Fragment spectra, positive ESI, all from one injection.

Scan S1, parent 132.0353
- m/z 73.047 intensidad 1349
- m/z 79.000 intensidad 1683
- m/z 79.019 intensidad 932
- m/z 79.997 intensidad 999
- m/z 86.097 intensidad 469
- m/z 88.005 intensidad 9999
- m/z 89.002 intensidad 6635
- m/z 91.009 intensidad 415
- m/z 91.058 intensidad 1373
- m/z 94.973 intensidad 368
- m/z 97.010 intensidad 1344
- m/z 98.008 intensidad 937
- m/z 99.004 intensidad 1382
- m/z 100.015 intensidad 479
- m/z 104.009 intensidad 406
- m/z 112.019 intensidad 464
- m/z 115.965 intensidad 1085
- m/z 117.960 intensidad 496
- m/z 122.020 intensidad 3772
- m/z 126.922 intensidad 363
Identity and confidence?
Unknown. Eluted at 483 s.

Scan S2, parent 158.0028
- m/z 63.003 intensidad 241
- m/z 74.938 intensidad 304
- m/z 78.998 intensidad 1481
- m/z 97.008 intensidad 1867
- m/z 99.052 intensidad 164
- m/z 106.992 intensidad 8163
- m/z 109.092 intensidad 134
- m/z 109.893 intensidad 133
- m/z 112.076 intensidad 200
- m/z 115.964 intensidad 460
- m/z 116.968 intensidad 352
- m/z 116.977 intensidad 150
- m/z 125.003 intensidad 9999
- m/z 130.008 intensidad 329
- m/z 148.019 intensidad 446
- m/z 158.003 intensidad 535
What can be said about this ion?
No confident match or formula. Eluted at 484 s.

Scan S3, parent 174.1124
- m/z 86.097 intensidad 9999 "C5H12N+ (loss of C3H4O3)"
- m/z 89.940 intensidad 185
- m/z 107.951 intensidad 121
- m/z 128.107 intensidad 2888 "C7H14NO+ (loss of CH2O2)"
- m/z 130.967 intensidad 1046
- m/z 132.102 intensidad 3857 "C6H14NO2+ (loss of C2H2O)"
- m/z 133.007 intensidad 144
- m/z 148.977 intensidad 978
- m/z 150.014 intensidad 255
- m/z 150.973 intensidad 406
- m/z 151.018 intensidad 327
- m/z 156.102 intensidad 105
What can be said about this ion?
Likely formula C8H15NO3 ([M+H]+, ion C8H16NO3+). Eluted at 485 s.
Chance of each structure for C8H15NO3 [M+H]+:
N-acetyl-l-leucine, CC(=O)NC(CC(C)C)C(=O)O (0.19)
N-Acetyl-allo-isoleucine, CCC(C)C(NC(C)=O)C(=O)O (0.12)
N-acetyl-d-norleucine, CCCCC(NC(C)=O)C(=O)O (0.10)
not listed (0.59)

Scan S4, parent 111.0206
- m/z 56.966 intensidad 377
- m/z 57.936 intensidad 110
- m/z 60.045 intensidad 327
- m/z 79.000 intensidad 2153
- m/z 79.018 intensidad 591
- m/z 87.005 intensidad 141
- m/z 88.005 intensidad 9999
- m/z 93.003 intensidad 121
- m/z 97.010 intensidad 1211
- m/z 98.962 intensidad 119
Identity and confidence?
Not annotated. Eluted at 488 s.

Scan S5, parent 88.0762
- m/z 53.039 intensidad 420 "C4H5+ (loss of H2O + NH3)"
- m/z 56.050 intensidad 172
- m/z 60.045 intensidad 9999 "C2H6NO+ (loss of C2H4)"
- m/z 70.066 intensidad 5844 "C4H8N+ (loss of H2O)"
- m/z 71.013 intensidad 348
- m/z 71.050 intensidad 944 "C4H7O+ (loss of NH3)"
- m/z 88.076 intensidad 5078 "C4H10NO+ precursor"
Annotation?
Likely formula C4H9NO ([M+H]+, ion C4H10NO+). Eluted at 492 s.
Chance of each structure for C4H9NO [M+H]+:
N-ethylacetamide, CCNC(C)=O (0.43)
3-methylazetidin-2-ol, CC1CNC1O (0.06)
1-methylazetidin-2-ol, CN1CCC1O (0.06)
2-methylazetidin-2-ol, CC1(O)CCN1 (0.04)
not listed (0.41)

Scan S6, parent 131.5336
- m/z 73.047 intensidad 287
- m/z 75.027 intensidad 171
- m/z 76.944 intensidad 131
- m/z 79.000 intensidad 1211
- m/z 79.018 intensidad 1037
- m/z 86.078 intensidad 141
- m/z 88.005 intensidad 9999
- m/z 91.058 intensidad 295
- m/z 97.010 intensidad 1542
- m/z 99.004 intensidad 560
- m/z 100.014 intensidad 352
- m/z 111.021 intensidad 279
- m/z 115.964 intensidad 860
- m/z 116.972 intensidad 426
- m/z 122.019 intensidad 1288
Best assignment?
No confident match or formula. Eluted at 493 s.

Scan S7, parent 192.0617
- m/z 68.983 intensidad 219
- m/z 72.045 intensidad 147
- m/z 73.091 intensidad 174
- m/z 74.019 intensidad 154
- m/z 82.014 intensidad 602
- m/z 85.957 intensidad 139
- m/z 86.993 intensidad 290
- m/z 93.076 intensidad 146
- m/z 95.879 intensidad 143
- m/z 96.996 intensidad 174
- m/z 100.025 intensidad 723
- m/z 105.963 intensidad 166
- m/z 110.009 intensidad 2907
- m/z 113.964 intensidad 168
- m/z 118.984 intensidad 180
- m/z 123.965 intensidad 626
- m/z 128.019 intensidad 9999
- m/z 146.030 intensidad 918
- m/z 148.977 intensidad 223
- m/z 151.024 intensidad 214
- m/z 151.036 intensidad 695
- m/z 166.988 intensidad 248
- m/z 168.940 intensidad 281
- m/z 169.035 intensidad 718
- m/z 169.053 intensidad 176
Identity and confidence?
Unknown. Eluted at 498 s.

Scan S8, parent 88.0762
- m/z 53.039 intensidad 453 "C4H5+ (loss of H2O + NH3)"
- m/z 60.045 intensidad 9999 "C2H6NO+ (loss of C2H4)"
- m/z 70.066 intensidad 5976 "C4H8N+ (loss of H2O)"
- m/z 71.013 intensidad 273
- m/z 71.050 intensidad 803 "C4H7O+ (loss of NH3)"
- m/z 88.076 intensidad 4506 "C4H10NO+ precursor"
Identity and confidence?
Likely formula C4H9NO ([M+H]+, ion C4H10NO+). Eluted at 502 s.
Chance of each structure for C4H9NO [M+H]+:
N-ethylacetamide, CCNC(C)=O (0.43)
3-methylazetidin-2-ol, CC1CNC1O (0.06)
1-methylazetidin-2-ol, CN1CCC1O (0.06)
2-methylazetidin-2-ol, CC1(O)CCN1 (0.04)
not listed (0.41)

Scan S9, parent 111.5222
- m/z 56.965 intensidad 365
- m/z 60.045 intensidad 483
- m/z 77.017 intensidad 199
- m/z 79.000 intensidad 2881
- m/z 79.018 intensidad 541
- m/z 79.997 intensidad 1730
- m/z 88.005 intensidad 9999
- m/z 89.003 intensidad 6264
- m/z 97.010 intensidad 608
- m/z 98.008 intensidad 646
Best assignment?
No confident match or formula. Eluted at 504 s.

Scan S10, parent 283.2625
- m/z 55.055 intensidad 779 "C4H7+"
- m/z 56.990 intensidad 340
- m/z 57.071 intensidad 371 "C4H9+"
- m/z 67.055 intensidad 695 "C5H7+"
- m/z 69.071 intensidad 1421 "C5H9+"
- m/z 71.050 intensidad 359 "C4H7O+"
- m/z 81.071 intensidad 1344 "C6H9+"
- m/z 83.086 intensidad 724 "C6H11+"
- m/z 93.070 intensidad 457 "C7H9+"
- m/z 95.086 intensidad 2159 "C7H11+"
- m/z 97.102 intensidad 1492 "C7H13+"
- m/z 99.081 intensidad 419 "C6H11O+"
- m/z 100.949 intensidad 313
- m/z 107.086 intensidad 352 "C8H11+"
- m/z 109.102 intensidad 1714 "C8H13+"
- m/z 111.117 intensidad 372 "C8H15+"
- m/z 121.101 intensidad 1078 "C9H13+"
- m/z 135.117 intensidad 683 "C10H15+"
- m/z 159.850 intensidad 358
- m/z 208.107 intensidad 364
- m/z 213.889 intensidad 721
- m/z 215.955 intensidad 355
- m/z 229.253 intensidad 320 "C15H33O+ (loss of C3H2O)"
- m/z 231.900 intensidad 870
- m/z 241.885 intensidad 965
- m/z 259.893 intensidad 727
- m/z 265.253 intensidad 518 "C18H33O+ (loss of H2O)"
- m/z 283.263 intensidad 9999 "C18H35O2+ precursor"
Best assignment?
Ion formula C18H35O2+; adduct and structure open. Eluted at 504 s.

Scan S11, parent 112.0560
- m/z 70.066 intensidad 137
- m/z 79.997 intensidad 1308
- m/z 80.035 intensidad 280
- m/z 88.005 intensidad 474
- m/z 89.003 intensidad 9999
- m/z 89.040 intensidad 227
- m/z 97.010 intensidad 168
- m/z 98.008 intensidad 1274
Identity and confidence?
Unknown. Eluted at 506 s.

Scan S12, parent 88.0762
- m/z 53.039 intensidad 254
- m/z 56.050 intensidad 166
- m/z 60.045 intensidad 9999 "C2H6NO+ (loss of C2H4)"
- m/z 70.066 intensidad 5390 "C4H8N+ (loss of H2O)"
- m/z 71.013 intensidad 380
- m/z 71.050 intensidad 908 "C4H7O+ (loss of NH3)"
- m/z 88.076 intensidad 4428 "C4H10NO+ precursor"
Best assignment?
Likely formula C4H9NO ([M+H]+, ion C4H10NO+). Eluted at 517 s.
Chance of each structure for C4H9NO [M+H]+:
N-ethylacetamide, CCNC(C)=O (0.43)
3-methylazetidin-2-ol, CC1CNC1O (0.06)
1-methylazetidin-2-ol, CN1CCC1O (0.06)
2-methylazetidin-2-ol, CC1(O)CCN1 (0.04)
not listed (0.41)

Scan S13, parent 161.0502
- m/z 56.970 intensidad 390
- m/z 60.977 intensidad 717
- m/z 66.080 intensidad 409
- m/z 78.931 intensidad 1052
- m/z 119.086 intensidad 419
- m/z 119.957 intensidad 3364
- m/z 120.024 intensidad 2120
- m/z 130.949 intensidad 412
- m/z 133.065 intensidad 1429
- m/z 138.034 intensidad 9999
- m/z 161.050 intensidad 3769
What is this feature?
No annotation. Eluted at 526 s.

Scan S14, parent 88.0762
- m/z 53.039 intensidad 211
- m/z 56.050 intensidad 106
- m/z 60.045 intensidad 9999 "C2H6NO+ (loss of C2H4)"
- m/z 70.066 intensidad 5288 "C4H8N+ (loss of H2O)"
- m/z 71.013 intensidad 321
- m/z 71.050 intensidad 726 "C4H7O+ (loss of NH3)"
- m/z 88.076 intensidad 4431 "C4H10NO+ precursor"
Identity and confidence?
Likely formula C4H9NO ([M+H]+, ion C4H10NO+). Eluted at 528 s.
Chance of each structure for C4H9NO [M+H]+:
N-ethylacetamide, CCNC(C)=O (0.43)
3-methylazetidin-2-ol, CC1CNC1O (0.06)
1-methylazetidin-2-ol, CN1CCC1O (0.06)
2-methylazetidin-2-ol, CC1(O)CCN1 (0.04)
not listed (0.41)

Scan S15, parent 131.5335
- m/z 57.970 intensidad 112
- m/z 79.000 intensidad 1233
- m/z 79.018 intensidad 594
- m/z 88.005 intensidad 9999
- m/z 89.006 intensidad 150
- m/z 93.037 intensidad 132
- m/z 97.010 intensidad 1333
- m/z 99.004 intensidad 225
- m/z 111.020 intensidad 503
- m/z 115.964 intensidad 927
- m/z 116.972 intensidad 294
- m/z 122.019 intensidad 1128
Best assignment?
Not annotated. Eluted at 535 s.

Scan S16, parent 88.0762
- m/z 53.039 intensidad 334
- m/z 60.045 intensidad 9999 "C2H6NO+ (loss of C2H4)"
- m/z 70.066 intensidad 4951 "C4H8N+ (loss of H2O)"
- m/z 71.013 intensidad 319
- m/z 71.050 intensidad 764 "C4H7O+ (loss of NH3)"
- m/z 88.076 intensidad 4079 "C4H10NO+ precursor"
What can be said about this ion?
Likely formula C4H9NO ([M+H]+, ion C4H10NO+). Eluted at 538 s.
Chance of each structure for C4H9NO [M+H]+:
N-ethylacetamide, CCNC(C)=O (0.43)
3-methylazetidin-2-ol, CC1CNC1O (0.06)
1-methylazetidin-2-ol, CN1CCC1O (0.06)
2-methylazetidin-2-ol, CC1(O)CCN1 (0.04)
not listed (0.41)

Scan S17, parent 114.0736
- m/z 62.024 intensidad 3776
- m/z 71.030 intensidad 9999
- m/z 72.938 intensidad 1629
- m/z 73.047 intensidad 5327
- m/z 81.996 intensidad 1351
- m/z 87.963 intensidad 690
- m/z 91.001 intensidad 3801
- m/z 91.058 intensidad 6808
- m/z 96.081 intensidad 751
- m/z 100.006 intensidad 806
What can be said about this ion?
No annotation. Eluted at 541 s.

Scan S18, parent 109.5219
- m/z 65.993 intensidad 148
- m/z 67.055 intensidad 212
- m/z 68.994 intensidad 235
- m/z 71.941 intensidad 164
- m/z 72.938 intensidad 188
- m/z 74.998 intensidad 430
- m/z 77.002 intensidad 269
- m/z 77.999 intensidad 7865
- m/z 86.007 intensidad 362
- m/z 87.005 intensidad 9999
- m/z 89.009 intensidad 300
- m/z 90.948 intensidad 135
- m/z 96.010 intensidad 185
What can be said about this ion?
Not annotated. Eluted at 543 s.

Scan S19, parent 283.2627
- m/z 55.055 intensidad 619 "C4H7+"
- m/z 67.055 intensidad 731 "C5H7+"
- m/z 69.071 intensidad 938 "C5H9+"
- m/z 71.086 intensidad 673 "C5H11+"
- m/z 81.070 intensidad 1534 "C6H9+"
- m/z 83.086 intensidad 997 "C6H11+"
- m/z 90.948 intensidad 501
- m/z 95.086 intensidad 2566 "C7H11+"
- m/z 97.101 intensidad 1035 "C7H13+"
- m/z 109.101 intensidad 1246 "C8H13+"
- m/z 111.117 intensidad 643 "C8H15+"
- m/z 121.101 intensidad 652 "C9H13+"
- m/z 123.117 intensidad 525 "C9H15+"
- m/z 129.971 intensidad 1168
- m/z 133.966 intensidad 791
- m/z 135.117 intensidad 881 "C10H15+"
- m/z 151.977 intensidad 1288
- m/z 155.987 intensidad 487
- m/z 173.998 intensidad 644
- m/z 185.997 intensidad 504
- m/z 208.883 intensidad 549
- m/z 213.889 intensidad 528
- m/z 231.900 intensidad 734
- m/z 241.884 intensidad 721
- m/z 247.242 intensidad 517 "C18H31+ (loss of 2 H2O)"
- m/z 259.895 intensidad 687
- m/z 265.253 intensidad 615 "C18H33O+ (loss of H2O)"
- m/z 283.263 intensidad 9999 "C18H35O2+ precursor"
Best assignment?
Ion formula C18H35O2+; adduct and structure open. Eluted at 547 s.

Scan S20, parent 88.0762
- m/z 53.039 intensidad 335
- m/z 60.045 intensidad 9999 "C2H6NO+ (loss of C2H4)"
- m/z 70.066 intensidad 4711 "C4H8N+ (loss of H2O)"
- m/z 71.013 intensidad 290
- m/z 71.050 intensidad 588 "C4H7O+ (loss of NH3)"
- m/z 88.076 intensidad 4069 "C4H10NO+ precursor"
What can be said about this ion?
Likely formula C4H9NO ([M+H]+, ion C4H10NO+). Eluted at 548 s.
Chance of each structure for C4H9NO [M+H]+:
N-ethylacetamide, CCNC(C)=O (0.43)
3-methylazetidin-2-ol, CC1CNC1O (0.06)
1-methylazetidin-2-ol, CN1CCC1O (0.06)
2-methylazetidin-2-ol, CC1(O)CCN1 (0.04)
not listed (0.41)

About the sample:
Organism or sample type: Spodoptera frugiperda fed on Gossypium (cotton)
MS platform: Q Exactive
Preparation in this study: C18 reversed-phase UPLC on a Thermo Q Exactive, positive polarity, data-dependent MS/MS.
Material: larval midgut content
Method: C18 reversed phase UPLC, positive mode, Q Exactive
Data set: Massive Cotton pos gutcontent faeces
